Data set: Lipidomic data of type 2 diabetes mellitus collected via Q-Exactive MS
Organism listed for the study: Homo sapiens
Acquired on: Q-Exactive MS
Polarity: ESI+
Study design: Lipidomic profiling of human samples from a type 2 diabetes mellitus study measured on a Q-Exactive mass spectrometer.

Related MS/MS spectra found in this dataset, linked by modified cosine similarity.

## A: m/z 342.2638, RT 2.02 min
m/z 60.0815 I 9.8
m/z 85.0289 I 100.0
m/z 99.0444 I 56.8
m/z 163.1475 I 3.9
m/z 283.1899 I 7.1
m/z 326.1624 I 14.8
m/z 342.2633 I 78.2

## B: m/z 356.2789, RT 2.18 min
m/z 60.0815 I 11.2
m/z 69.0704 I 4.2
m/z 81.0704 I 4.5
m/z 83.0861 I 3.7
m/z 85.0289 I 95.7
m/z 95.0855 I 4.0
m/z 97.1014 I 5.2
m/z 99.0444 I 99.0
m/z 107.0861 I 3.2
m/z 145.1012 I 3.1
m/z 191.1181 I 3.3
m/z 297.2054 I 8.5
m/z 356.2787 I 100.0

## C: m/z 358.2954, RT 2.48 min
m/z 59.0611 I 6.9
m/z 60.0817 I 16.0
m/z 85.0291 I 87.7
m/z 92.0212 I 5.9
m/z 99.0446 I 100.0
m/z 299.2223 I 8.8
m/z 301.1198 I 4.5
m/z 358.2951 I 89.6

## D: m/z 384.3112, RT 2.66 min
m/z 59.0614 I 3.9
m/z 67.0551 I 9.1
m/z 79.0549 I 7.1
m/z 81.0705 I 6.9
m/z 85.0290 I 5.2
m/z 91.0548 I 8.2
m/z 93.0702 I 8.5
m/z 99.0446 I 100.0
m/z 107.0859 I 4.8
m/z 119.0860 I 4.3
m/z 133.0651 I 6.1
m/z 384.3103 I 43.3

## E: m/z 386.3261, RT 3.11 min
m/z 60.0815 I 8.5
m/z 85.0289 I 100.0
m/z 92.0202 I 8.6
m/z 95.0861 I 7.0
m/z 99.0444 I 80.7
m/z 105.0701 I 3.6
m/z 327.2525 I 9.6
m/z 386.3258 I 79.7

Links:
B to E: +30.0472, +C2H6
B to D: +28.0323, +C2H4
C to E: +28.0307, +C2H4
A to E: +44.0624, +C3H8

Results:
B: acylcarnitine; CAR 13:1; C20H37NO4; [M+H]+.
E: [M+H]+ of CAR 15:0, C22H43NO4 (rule-based lipid annotation). Branching and the place of the chain on the backbone are not determined.
D: Assigned ions: 99.0446 C5H7O2+, 93.0702 C7H9+, 67.0551 C5H7+. Composition C22H42NO4+; not identified further.
C: Main product ions: 299.2223 C17H31O4+, 99.0446 C5H7O2+, 85.0291 C4H5O2+, 60.0817 C3H10N+. Fragments are those of a acylcarnitine. Mass fits CAR 13:0, C20H39NO4, as [M+H]+. Branching and the place of the chain on the backbone are not determined.
A: Fragments: 99.0444 C5H7O2+, 85.0289 C4H5O2+, 60.0815 C3H10N+. CAR 12:1, C19H35NO4, [M+H]+; acylcarnitine by its class-specific fragments. The chain is known only by its carbons and double bonds.
